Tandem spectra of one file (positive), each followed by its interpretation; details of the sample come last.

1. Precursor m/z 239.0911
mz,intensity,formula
75.0446,8,C3H7O2+
77.0391,3,
79.0547,3,
91.0546,16,C7H7+
95.0493,4,
105.0339,8,C7H5O+
105.0700,2,
107.0859,2,
109.0652,2,
119.0492,18,C8H7O+
123.0809,4,C8H11O+
133.0284,47,C8H5O2+
135.0438,2,
137.0232,2,
137.0596,11,C8H9O2+
147.0439,56,C9H7O2+ loss of C3H8O3
149.0592,2,
151.0388,19,C8H7O3+ loss of C4H8O2
151.0752,8,C9H11O2+ loss of C3H4O3
161.0231,2,
161.0598,2,
164.0468,3,
165.0545,94,C9H9O3+ loss of C3H6O2
167.0340,7,C8H7O4+ loss of C4H8O
175.0387,19,C10H7O3+ loss of C2H8O2
179.0701,52,C10H11O3+ loss of C2H4O2
189.0544,2,
193.0494,15,C10H9O4+ loss of C2H6O
197.0446,4,C9H9O5+ loss of C3H6
207.0649,77,C11H11O4+ loss of CH4O
225.0756,9,C11H13O5+ loss of CH2
239.0909,100,C12H15O5+ (precursor)
Call: Composition C12H15O5+; not identified further. Eluted at 2.8 min.

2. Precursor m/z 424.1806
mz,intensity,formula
135.0439,2,
149.0596,9,C9H9O2+
177.0544,27,C10H9O3+
191.0701,3,
195.0650,19,C10H11O4+
209.0806,100,C11H13O4+
Call: C17H30NO11+; most likely C17H26O11 as [M+NH4]+. No structure assigned. Eluted at 2.8 min.
Structure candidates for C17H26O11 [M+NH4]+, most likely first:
  Ipolamiide, COC(=O)C1=COC(OC2OC(CO)C(O)C(O)C2O)C2C(C)(O)CCC12O (29%)
  5,9-epi-penstemoside, COC(=O)C1=COC(OC2OC(CO)C(O)C(O)C2O)C2C(C)CC(O)C12O (6%)
  Shanzhiside methyl ester, COC(=O)C1=COC(OC2OC(CO)C(O)C(O)C2O)C2C1C(O)CC2(C)O (6%)
  none of these (59%)

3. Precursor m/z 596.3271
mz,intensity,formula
81.0704,7,C6H9+
85.0289,15,C4H5O2+
93.0705,2,
95.0860,6,C7H11+
97.0290,5,C5H5O2+
105.0703,4,C8H9+
107.0860,4,
109.1015,2,
119.0857,20,C9H11+
121.1012,3,
127.0391,6,C6H7O3+
133.1012,8,C10H13+
145.0498,5,C6H9O4+
147.1171,4,C11H15+
151.0388,9,C8H7O3+
152.0570,4,
159.1174,5,C12H15+
161.1324,3,
163.0600,2,
171.1180,2,
173.1325,16,C13H17+
175.1481,71,C13H19+
177.1638,11,C13H21+
187.1485,3,
193.1586,100,C13H21O+
201.1643,4,C15H21+
205.1595,3,
219.1747,5,C15H23O+
235.1687,3,
237.1863,2,
337.1999,4,
Call: C27H50NO13+; most likely C27H46O13 as [M+NH4]+. No structure assigned. Eluted at 2.9 min.

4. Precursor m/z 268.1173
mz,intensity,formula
108.0444,2,C6H6NO+
136.0616,1,C4H10NO4+
146.0596,1,C9H8NO+
147.0682,1,
148.0756,1,C9H10NO+
150.0546,2,C8H8NO2+
154.0494,1,C7H8NO3+
158.0811,1,C7H12NO3+
158.9966,1,
164.0707,1,
165.0536,1,
166.0502,1,C8H8NO3+
166.0862,1,C9H12NO2+
168.0652,1,
170.9964,1,
176.0696,1,
190.0861,1,C11H12NO2+ loss of C2H6O3
191.0578,1,
192.0652,5,C10H10NO3+ loss of C3H8O2
192.1015,1,C11H14NO2+ loss of C2H4O3
193.0740,1,
194.0810,4,C10H12NO3+ loss of C3H6O2
198.0758,1,C9H12NO4+ loss of C4H6O
204.0652,1,C11H10NO3+ loss of C2H8O2
206.0809,4,C11H12NO3+ loss of C2H6O2
207.0658,1,
208.0966,2,C11H14NO3+ loss of C2H4O2
210.0761,3,C10H12NO4+ loss of C3H6O
211.0840,1,
218.0621,2,
218.0813,1,C12H12NO3+ loss of CH6O2
224.0916,6,C11H14NO4+ loss of C2H4O
235.0832,1,
236.0914,17,C12H14NO4+ loss of CH4O
250.1069,17,C13H16NO4+ loss of H2O
268.1175,100,C13H18NO5+ (precursor)
Call: Composition C13H18NO5+; not identified further. Eluted at 2.9 min.

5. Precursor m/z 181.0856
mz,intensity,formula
79.0547,6,C6H7+
91.0546,16,C7H7+ loss of C3H6O3
93.0339,3,
93.0703,4,C7H9+ loss of C3H4O3
105.0701,9,C8H9+ loss of C2H4O3
107.0858,10,C8H11+ loss of C2H2O3
117.0700,7,C9H9+ loss of CH2O2 + H2O
119.0856,21,C9H11+ loss of CH2O3
121.0648,4,
135.0803,15,C9H11O+ loss of CH2O2
163.0751,100,C10H11O2+ loss of H2O
Call: C10H13O3+; most likely C10H12O3 as [M+H]+. No structure assigned. Eluted at 2.9 min.

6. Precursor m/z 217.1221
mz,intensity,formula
91.0545,2,
105.0700,3,
119.0856,7,C9H11+ loss of C5H6O2
129.0699,2,
131.0856,4,C10H11+ loss of C4H6O2
133.1012,5,C10H13+ loss of C4H4O2
141.0697,2,
142.0776,2,
143.0854,7,C11H11+ loss of C3H6O2
145.1010,5,C11H13+ loss of C3H4O2
147.0802,6,C10H11O+ loss of C4H6O
147.1166,4,C11H15+ loss of C3H2O2
156.0933,14,C12H12+•
157.1011,9,C12H13+ loss of C2H4O2
159.0803,11,C11H11O+ loss of C3H6O
159.1165,4,C12H15+ loss of C2H2O2
160.0882,2,
161.0959,5,C11H13O+ loss of C3H4O
161.1326,6,C12H17+ loss of C2O2
171.1166,28,C13H15+ loss of CH2O2
173.0959,14,C12H13O+ loss of C2H4O
173.1315,2,
174.1038,49,C12H14O+•
175.1116,9,C12H15O+ loss of C2H2O
181.1010,9,C14H13+ loss of 2 H2O
184.0881,20,C13H12O+•
187.1119,2,
189.1272,100,C13H17O+ loss of CO
199.1115,63,C14H15O+ loss of H2O
199.1476,4,
217.1221,56,C14H17O2+ (precursor)
Call: Composition C14H17O2+; not identified further. Eluted at 2.9 min.

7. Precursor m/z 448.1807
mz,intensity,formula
85.0289,31,C4H5O2+
91.0547,19,C7H7+
97.0288,100,C5H5O2+
109.0287,3,
115.0392,9,C5H7O3+
127.0390,11,C6H7O3+
143.0339,3,
145.0494,15,C6H9O4+
161.0443,7,C6H9O5+
Call: C19H30NO11+; most likely C19H26O11 as [M+NH4]+. No structure assigned. Eluted at 3.0 min.

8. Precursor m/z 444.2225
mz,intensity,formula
173.0959,3,
173.1323,3,
186.1037,3,
201.1272,100,C14H17O+
214.0985,2,
219.1377,12,C14H19O2+
229.1220,59,C15H17O2+
247.1325,32,C15H19O3+
Call: C21H34NO9+; most likely C21H30O9 as [M+NH4]+. No structure assigned. Eluted at 3.0 min.

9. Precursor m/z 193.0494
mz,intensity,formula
79.0548,7,C6H7+
81.0704,31,
91.0546,18,C7H7+
93.0703,8,C7H9+ loss of C3O4
95.0495,9,C6H7O+ loss of C4H2O3
95.0859,12,
105.0338,3,
105.0701,20,C8H9+ loss of C2O4
107.0858,10,
109.0650,32,C7H9O+ loss of C3O3
109.1016,3,
119.0492,13,C8H7O+ loss of C2H2O3
119.0856,51,
121.0650,6,C8H9O+ loss of C2O3
121.1012,2,
123.0441,17,C7H7O2+ loss of C3H2O2
133.0284,10,C8H5O2+ loss of C2H4O2
133.0647,4,
133.1011,23,
134.0123,3,
135.0201,3,
136.0277,2,
137.0596,35,C8H9O2+ loss of C2O2
141.0199,5,
147.0439,20,C9H7O2+ loss of CH2O2
147.1167,8,
149.0595,4,
150.0248,12,
151.0387,6,C8H7O3+ loss of C2H2O
159.0307,7,
161.0231,11,C9H5O3+ loss of CH4O
165.0545,99,C9H9O3+ loss of CO
175.0388,7,C10H7O3+ loss of H2O
175.1480,55,
179.0336,4,
193.0494,100,C10H9O4+ (precursor)
Call: Composition C10H9O4+; not identified further. May be an in-source fragment. Eluted at 3.0 min.

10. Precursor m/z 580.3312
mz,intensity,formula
75.0447,6,C3H7O2+
81.0704,11,C6H9+
83.0498,13,C5H7O+
85.0289,100,C4H5O2+
95.0858,7,C7H11+
97.0288,6,C5H5O2+
105.0700,7,C8H9+
107.0859,10,C8H11+
109.0286,5,C6H5O2+
111.0444,9,C6H7O2+
119.0854,22,C9H11+
121.1013,6,C9H13+
123.0805,5,C8H11O+
127.0391,8,C6H7O3+
129.0547,46,C6H9O3+
133.1014,9,C10H13+
145.1013,7,C11H13+
147.0653,13,C6H11O4+
147.1172,6,C11H15+
149.0961,7,C10H13O+
159.1169,8,C12H15+
161.1325,6,C12H17+
164.0918,6,C6H14NO4+
171.1165,5,C13H15+
173.1324,57,C13H17+
175.1479,74,C13H19+
177.0549,7,C10H9O3+
177.1633,18,C13H21+
189.1272,20,C13H17O+
193.1586,63,C13H21O+
201.1640,10,C15H21+
207.1380,28,C13H19O2+
219.1744,13,C15H23O+
225.1478,7,
259.1686,8,
303.1949,10,C19H27O3+
Call: C27H50NO12+; most likely C27H46O12 as [M+NH4]+. No structure assigned. Eluted at 3.0 min.

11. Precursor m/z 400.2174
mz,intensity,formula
81.0340,3,
85.0289,79,C4H5O2+
87.0445,45,C4H7O2+
91.0393,4,
97.0288,91,C5H5O2+
99.0444,4,
109.0286,8,C6H5O2+
115.0392,100,C5H7O3+
127.0390,27,C6H7O3+
133.0495,58,C5H9O4+
145.0494,48,C6H9O4+
150.0759,10,C5H12NO4+
163.0599,10,C6H11O5+
169.0493,3,
241.0692,3,
259.0808,3,
277.0911,2,
295.1025,2,
Call: C16H34NO10+; most likely C16H30O10 as [M+NH4]+. No structure assigned. Eluted at 3.0 min.
Structure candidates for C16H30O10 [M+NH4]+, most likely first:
  CC(C)CCOC1OC(COC2OCC(O)C(O)C2O)C(O)C(O)C1O (13%)
  CCCCCOC1OC(COC2OCC(O)C(O)C2O)C(O)C(O)C1O (in silico) (7%)
  none of these (80%)

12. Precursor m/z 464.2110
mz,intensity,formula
85.0289,21,C4H5O2+
87.0446,3,
91.0547,5,C7H7+
97.0288,13,C5H5O2+
109.0284,2,
115.0392,10,C5H7O3+
127.0390,8,C6H7O3+
133.0495,6,C5H9O4+
145.0494,9,C6H9O4+
150.0760,16,C5H12NO4+
153.0545,6,C8H9O3+
181.0494,100,C9H9O4+
207.1373,2,
Call: C20H34NO11+; most likely C20H30O11 as [M+NH4]+. No structure assigned. Eluted at 3.1 min.

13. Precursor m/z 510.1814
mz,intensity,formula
149.0596,7,C9H9O2+
177.0545,24,C10H9O3+
191.0700,3,
195.0650,17,C10H11O4+
209.0807,100,C11H13O4+
Call: Composition C20H32NO14+; not identified further. Eluted at 3.1 min.

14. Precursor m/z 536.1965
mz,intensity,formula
81.0340,15,C5H5O+
85.0289,61,C4H5O2+
87.0082,29,C3H3O3+
91.0547,26,C7H7+
97.0288,51,C5H5O2+
99.0444,15,C5H7O2+
105.0185,63,C3H5O4+
109.0286,33,C6H5O2+
127.0390,100,C6H7O3+
133.1016,2,
145.0495,29,C6H9O4+
159.0287,11,C6H7O5+
173.1327,3,
208.0961,2,
213.0395,6,C9H9O6+
217.1588,4,
231.0498,37,C9H11O7+
235.1695,4,C15H23O2+
249.0607,6,C9H13O8+
Call: C22H34NO14+; most likely C22H30O14 as [M+NH4]+. No structure assigned. Likely class: Organooxygen compounds. Eluted at 3.1 min.

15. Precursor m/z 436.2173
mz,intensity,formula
95.0859,4,
105.0702,4,
107.0858,3,
119.0857,4,
121.1014,3,
123.0805,13,C8H11O+
133.0648,3,
133.1013,2,
145.1010,3,
147.1166,4,C11H15+
149.0960,12,C10H13O+
151.0753,16,C9H11O2+
161.1324,11,C12H17+
165.1273,7,C11H17O+
171.1167,5,C13H15+
179.1428,4,C12H19O+
189.1272,54,C13H17O+
207.1378,100,C13H19O2+
225.1482,20,C13H21O3+
Call: C19H34NO10+; most likely C19H30O10 as [M+NH4]+. No structure assigned. Eluted at 3.1 min.

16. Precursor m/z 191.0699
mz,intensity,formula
77.0391,2,
79.0548,4,
91.0546,3,
95.0496,4,
103.0545,6,C8H7+ loss of C3H4O3
119.0857,7,C9H11+ loss of C2O3
131.0491,22,C9H7O+ loss of C2H4O2
132.0569,3,
135.0805,3,C9H11O+ loss of C2O2
149.0595,2,C9H9O2+ loss of C2H2O
159.0439,100,C10H7O2+ loss of CH4O
191.0701,71,C11H11O3+ (precursor)
Call: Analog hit: IsoFerulic acid | COc1ccc(C=CC(=O)O)cc1O | [M+H-H2O]+ | delta +14.0157 | +CH2. Ion formula C11H11O3+. Treat the relationship as a lead only. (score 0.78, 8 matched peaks). Eluted at 3.1 min.

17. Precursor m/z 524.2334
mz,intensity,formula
93.0703,2,
97.0287,3,
115.0391,3,
117.0700,15,C9H9+
135.0804,10,C9H11O+
145.0646,18,C10H9O+
149.0959,6,C10H13O+
177.0908,33,C11H13O2+
195.1014,100,C11H15O3+
Call: C22H38NO13+; most likely C22H34O13 as [M+NH4]+. No structure assigned. Eluted at 3.1 min.

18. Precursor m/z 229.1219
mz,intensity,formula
95.0859,9,C7H11+
98.9755,3,
105.0701,3,
133.0646,2,
135.0803,2,
143.0856,4,
151.0754,4,
155.0856,3,
156.0932,8,
158.9959,4,
159.1163,3,
168.0934,2,
171.0799,3,
171.1167,7,C13H15+ loss of C2H2O2
173.1326,5,C13H17+ loss of C2O2
181.1010,3,
183.1167,7,C14H15+ loss of CH2O2
184.0881,10,C13H12O+•
185.0960,3,
186.1039,10,C13H14O+•
187.1116,3,
193.1004,4,
196.0881,9,
199.1116,100,C14H15O+ loss of CH2O
201.0068,4,
201.1272,9,C14H17O+ loss of CO
211.1115,44,C15H15O+ loss of H2O
229.1221,28,C15H17O2+ (precursor)
Call: Composition C15H17O2+; not identified further. Eluted at 3.1 min.

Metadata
Organism: Stachytarpheta cayennensis
MS platform: Q Exactive
Preparation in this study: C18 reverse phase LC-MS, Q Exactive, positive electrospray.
Run details: latitude and longitude as deposited: 21.62 N, 158.01 W; method: C18 reverse phase, positive mode, Q Exactive; material: plant; extract: methanol-water (4:1)
Data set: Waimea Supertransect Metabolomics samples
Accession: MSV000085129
